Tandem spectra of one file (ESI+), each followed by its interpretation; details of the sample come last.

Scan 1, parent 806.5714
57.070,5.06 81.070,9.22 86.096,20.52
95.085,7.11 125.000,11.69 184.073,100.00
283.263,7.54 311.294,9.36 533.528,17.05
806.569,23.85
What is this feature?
[M+H]+ of PC 38:6, C46H80NO8P. Retention 10.4 min. Energy setting: 32.
Fragment ions: 57.070 C4H9+; 81.070 C6H9+; 86.096 C5H12N+; 95.085 C7H11+; 125.000 C2H6O4P+; 184.073 C5H15NO4P+; 283.263 C18H35O2+; 311.294 C20H39O2+; 533.528 C36H69O2+; 806.569 C46H81NO8P+ precursor

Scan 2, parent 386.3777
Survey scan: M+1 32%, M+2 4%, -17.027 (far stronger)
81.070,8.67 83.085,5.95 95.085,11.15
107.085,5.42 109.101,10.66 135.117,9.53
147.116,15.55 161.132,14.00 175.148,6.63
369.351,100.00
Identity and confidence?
Ion formula C27H48N+; adduct and structure open. Likely class: Steroids and steroid derivatives. Retention 10.4 min. Energy setting: 32.
Fragment ions: 81.070 C6H9+; 83.085 C6H11+; 95.085 C7H11+; 107.085 C8H11+; 109.101 C8H13+; 135.117 C10H15+; 147.116 C11H15+; 161.132 C12H17+; 175.148 C13H19+; 369.351 C27H45+ (NH3 lost)

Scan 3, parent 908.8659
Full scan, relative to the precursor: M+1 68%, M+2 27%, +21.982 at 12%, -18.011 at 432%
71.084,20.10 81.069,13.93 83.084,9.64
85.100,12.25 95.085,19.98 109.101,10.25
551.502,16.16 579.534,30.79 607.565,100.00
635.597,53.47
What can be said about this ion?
Lipid: TG 54:0 (C57H110O6, [M+NH4]+). Retention 10.5 min. Energy setting: 32.
Fragment ions: 71.084 C5H11+; 81.069 C6H9+; 83.084 C6H11+; 95.085 C7H11+; 109.101 C8H13+; 551.502 C35H67O4+; 579.534 C37H71O4+; 607.565 C39H75O4+; 635.597 C41H79O4+

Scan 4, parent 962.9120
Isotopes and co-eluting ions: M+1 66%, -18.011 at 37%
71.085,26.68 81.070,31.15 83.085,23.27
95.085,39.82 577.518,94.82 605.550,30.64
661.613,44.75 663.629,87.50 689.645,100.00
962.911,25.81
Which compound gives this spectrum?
Lipid: TG 58:1 (C61H116O6, [M+NH4]+). Retention 10.6 min. Energy setting: 32.
Fragment ions: 71.085 C5H11+; 81.070 C6H9+; 83.085 C6H11+; 95.085 C7H11+; 577.518 C37H69O4+; 605.550 C39H73O4+; 661.613 C43H81O4+; 663.629 C43H83O4+; 689.645 C45H85O4+; 962.911 C61H120NO6+ precursor

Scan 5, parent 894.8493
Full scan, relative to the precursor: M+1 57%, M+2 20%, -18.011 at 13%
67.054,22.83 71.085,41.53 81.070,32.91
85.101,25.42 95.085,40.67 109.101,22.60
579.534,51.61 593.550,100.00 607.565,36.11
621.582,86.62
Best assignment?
Lipid: TG 53:0 (C56H108O6, [M+NH4]+). Retention 10.5 min. Energy setting: 32.
Fragment ions: 67.054 C5H7+; 71.085 C5H11+; 81.070 C6H9+; 85.101 C6H13+; 95.085 C7H11+; 109.101 C8H13+; 579.534 C37H71O4+; 593.550 C38H73O4+; 607.565 C39H75O4+; 621.582 C40H77O4+

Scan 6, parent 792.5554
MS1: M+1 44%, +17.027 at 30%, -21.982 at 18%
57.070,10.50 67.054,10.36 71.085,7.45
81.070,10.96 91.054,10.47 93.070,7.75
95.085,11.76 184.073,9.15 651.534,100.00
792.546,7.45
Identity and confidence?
Ion formula C45H79NO8P+; adduct and structure open. Retention 10.5 min. Energy setting: 32.
Fragment ions: 57.070 C4H9+; 67.054 C5H7+; 71.085 C5H11+; 81.070 C6H9+; 91.054 C7H7+; 93.070 C7H9+; 95.085 C7H11+; 184.073 C5H15NO4P+; 651.534 C43H71O4+; 792.546 C45H79NO8P+ precursor

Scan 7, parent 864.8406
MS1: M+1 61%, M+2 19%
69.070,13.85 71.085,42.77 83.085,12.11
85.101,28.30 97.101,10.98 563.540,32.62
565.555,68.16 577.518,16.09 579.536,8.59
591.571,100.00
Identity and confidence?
Likely formula C55H106O5 ([M+NH4]+, ion C55H110NO5+). Retention 10.5 min. Energy setting: 32.
Fragment ions: 69.070 C5H9+; 71.085 C5H11+; 83.085 C6H11+; 85.101 C6H13+; 97.101 C7H13+; 563.540 C37H71O3+; 565.555 C37H73O3+; 579.536 C37H71O4+; 591.571 C39H75O3+

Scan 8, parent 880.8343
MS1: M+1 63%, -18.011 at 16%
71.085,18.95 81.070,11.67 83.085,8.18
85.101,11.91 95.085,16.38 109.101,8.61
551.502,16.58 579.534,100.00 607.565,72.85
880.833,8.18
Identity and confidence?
Lipid: TG 52:0 (C55H106O6, [M+NH4]+). Retention 10.4 min. Energy setting: 32.
Fragment ions: 71.085 C5H11+; 81.070 C6H9+; 83.085 C6H11+; 85.101 C6H13+; 95.085 C7H11+; 109.101 C8H13+; 551.502 C35H67O4+; 579.534 C37H71O4+; 607.565 C39H75O4+; 880.833 C55H110NO6+ precursor

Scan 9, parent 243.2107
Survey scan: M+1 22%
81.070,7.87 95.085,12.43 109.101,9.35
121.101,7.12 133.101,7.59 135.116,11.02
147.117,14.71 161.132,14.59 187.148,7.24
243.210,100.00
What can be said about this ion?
Ion formula C18H27+; adduct and structure open. Retention 10.4 min. Energy setting: 32.
Fragment ions: 81.070 C6H9+; 95.085 C7H11+; 109.101 C8H13+; 133.101 C10H13+; 135.116 C10H15+; 147.117 C11H15+ (C7H12 lost); 161.132 C12H17+ (C6H10 lost); 187.148 C14H19+ (C4H8 lost); 243.210 C18H27+ precursor

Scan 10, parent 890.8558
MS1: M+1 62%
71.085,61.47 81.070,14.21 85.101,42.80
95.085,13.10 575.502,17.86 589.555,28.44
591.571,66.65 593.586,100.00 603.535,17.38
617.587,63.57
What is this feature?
Best ion formula, uncertain: C57H112NO5+. Retention 10.5 min. Energy setting: 32.
Fragment ions: 71.085 C5H11+; 81.070 C6H9+; 85.101 C6H13+; 95.085 C7H11+; 589.555 C39H73O3+; 591.571 C39H75O3+; 593.586 C39H77O3+; 617.587 C41H77O3+

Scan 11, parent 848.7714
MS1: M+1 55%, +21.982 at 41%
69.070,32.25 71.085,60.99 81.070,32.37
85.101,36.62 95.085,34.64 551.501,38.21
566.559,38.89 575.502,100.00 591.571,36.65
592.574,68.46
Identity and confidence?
Lipid: TG 50:2 (C53H98O6, [M+NH4]+). Only the total of carbons and double bonds is known. Retention 10.5 min. Energy setting: 32.
Fragment ions: 69.070 C5H9+; 71.085 C5H11+; 81.070 C6H9+; 85.101 C6H13+; 95.085 C7H11+; 551.501 C35H67O4+; 575.502 C37H67O4+; 591.571 C39H75O3+

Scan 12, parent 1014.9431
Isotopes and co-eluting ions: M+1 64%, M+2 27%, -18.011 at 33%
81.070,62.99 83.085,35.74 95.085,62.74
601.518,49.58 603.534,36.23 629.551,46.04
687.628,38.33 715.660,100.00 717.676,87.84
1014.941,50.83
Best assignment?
[M+NH4]+ of TG 62:3, C65H120O6 (rule-based lipid annotation). Retention 10.6 min. Energy setting: 32.
Fragment ions: 81.070 C6H9+; 83.085 C6H11+; 95.085 C7H11+; 601.518 C39H69O4+; 603.534 C39H71O4+; 629.551 C41H73O4+; 687.628 C45H83O4+; 715.660 C47H87O4+; 717.676 C47H89O4+; 1014.941 C65H124NO6+ precursor

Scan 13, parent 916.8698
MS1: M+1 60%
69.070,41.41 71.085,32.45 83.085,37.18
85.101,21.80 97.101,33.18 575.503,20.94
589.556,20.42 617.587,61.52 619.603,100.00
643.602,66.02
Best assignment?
Best ion formula, uncertain: C59H114NO5+. Retention 10.4 min. Energy setting: 32.
Fragment ions: 69.070 C5H9+; 71.085 C5H11+; 83.085 C6H11+; 85.101 C6H13+; 97.101 C7H13+; 575.503 C37H67O4+; 589.556 C39H73O3+; 617.587 C41H77O3+; 619.603 C41H79O3+; 643.602 C43H79O3+

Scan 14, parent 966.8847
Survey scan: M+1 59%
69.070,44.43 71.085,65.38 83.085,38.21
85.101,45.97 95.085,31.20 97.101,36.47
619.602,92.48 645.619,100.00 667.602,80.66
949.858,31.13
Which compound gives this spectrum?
Ion formula C63H116NO5+; adduct and structure open. Another ion of the same compound would help confirm this. Retention 10.4 min. Energy setting: 32.
Fragment ions: 69.070 C5H9+; 71.085 C5H11+; 83.085 C6H11+; 85.101 C6H13+; 95.085 C7H11+; 97.101 C7H13+; 619.602 C41H79O3+; 645.619 C43H81O3+; 667.602 C45H79O3+; 949.858 C63H113O5+ (NH3 lost)

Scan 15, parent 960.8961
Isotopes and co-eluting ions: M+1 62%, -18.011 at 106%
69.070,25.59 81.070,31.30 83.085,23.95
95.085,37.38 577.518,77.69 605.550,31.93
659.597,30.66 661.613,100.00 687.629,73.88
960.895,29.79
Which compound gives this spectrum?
triacylglycerol; TG 58:2; C61H114O6; [M+NH4]+. Retention 10.5 min. Energy setting: 32.
Fragment ions: 69.070 C5H9+; 81.070 C6H9+; 83.085 C6H11+; 95.085 C7H11+; 577.518 C37H69O4+; 605.550 C39H73O4+; 659.597 C43H79O4+; 661.613 C43H81O4+; 687.629 C45H83O4+; 960.895 C61H118NO6+ precursor

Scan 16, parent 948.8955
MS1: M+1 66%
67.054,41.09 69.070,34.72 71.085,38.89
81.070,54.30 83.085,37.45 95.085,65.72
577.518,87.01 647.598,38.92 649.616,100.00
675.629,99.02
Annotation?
[M+NH4]+ of TG 57:1, C60H114O6 (rule-based lipid annotation). Retention 10.6 min. Energy setting: 32.
Fragment ions: 67.054 C5H7+; 69.070 C5H9+; 71.085 C5H11+; 81.070 C6H9+; 83.085 C6H11+; 95.085 C7H11+; 577.518 C37H69O4+; 647.598 C42H79O4+; 649.616 C42H81O4+; 675.629 C44H83O4+

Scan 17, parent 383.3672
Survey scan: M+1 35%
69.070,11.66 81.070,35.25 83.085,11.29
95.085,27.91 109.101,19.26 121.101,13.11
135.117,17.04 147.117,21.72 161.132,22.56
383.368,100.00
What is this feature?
Ion formula C28H47+; adduct and structure open. Retention 10.5 min. Energy setting: 32.
Candidates, with the chance of each: Campesterol, CC(C)C(C)CCC(C)C1CCC2C3CC=C4CC(O)CCC4(C)C3CCC12C as [M+H-H2O]+ (26%); 6alpha-hydroxycampestanol, CC(C)C(C)CCC(C)C1CCC2C3CC(O)C4CC(O)CCC4(C)C3CCC12C as [M+H-2H2O]+ (4%); something else (70%)
Fragment ions: 69.070 C5H9+; 81.070 C6H9+; 83.085 C6H11+; 95.085 C7H11+; 109.101 C8H13+; 135.117 C10H15+; 147.117 C11H15+; 161.132 C12H17+; 383.368 C28H47+ precursor

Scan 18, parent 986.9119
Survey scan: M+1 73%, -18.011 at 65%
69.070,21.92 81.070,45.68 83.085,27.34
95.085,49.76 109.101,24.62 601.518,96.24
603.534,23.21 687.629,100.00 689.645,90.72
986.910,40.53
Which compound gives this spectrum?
Lipid: TG 60:3 (C63H116O6, [M+NH4]+). Retention 10.5 min. Energy setting: 32.
Fragment ions: 69.070 C5H9+; 81.070 C6H9+; 83.085 C6H11+; 95.085 C7H11+; 109.101 C8H13+; 601.518 C39H69O4+; 603.534 C39H71O4+; 687.629 C45H83O4+; 689.645 C45H85O4+; 986.910 C63H120NO6+ precursor

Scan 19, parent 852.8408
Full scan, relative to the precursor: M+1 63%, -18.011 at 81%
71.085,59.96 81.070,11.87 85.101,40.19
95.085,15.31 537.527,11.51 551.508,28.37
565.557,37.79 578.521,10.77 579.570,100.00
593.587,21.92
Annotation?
Formula C54H106O5 ([M+NH4]+), rings plus double bonds: 2. No structure assigned. Retention 10.6 min. Energy setting: 32.
Fragment ions: 71.085 C5H11+; 81.070 C6H9+; 85.101 C6H13+; 95.085 C7H11+; 565.557 C37H73O3+; 579.570 C38H75O3+; 593.587 C39H77O3+

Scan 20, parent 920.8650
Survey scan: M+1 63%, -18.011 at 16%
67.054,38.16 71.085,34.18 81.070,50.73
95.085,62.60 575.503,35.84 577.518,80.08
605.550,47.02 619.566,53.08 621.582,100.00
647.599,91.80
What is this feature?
Lipid: TG 55:1 (C58H110O6, [M+NH4]+). Retention 10.4 min. Energy setting: 32.
Fragment ions: 67.054 C5H7+; 71.085 C5H11+; 81.070 C6H9+; 95.085 C7H11+; 577.518 C37H69O4+; 605.550 C39H73O4+; 619.566 C40H75O4+; 621.582 C40H77O4+; 647.599 C42H79O4+

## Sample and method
Sample origin: Mus musculus
Instrument: Thermo Q Exactive HF hybrid Orbitrap
This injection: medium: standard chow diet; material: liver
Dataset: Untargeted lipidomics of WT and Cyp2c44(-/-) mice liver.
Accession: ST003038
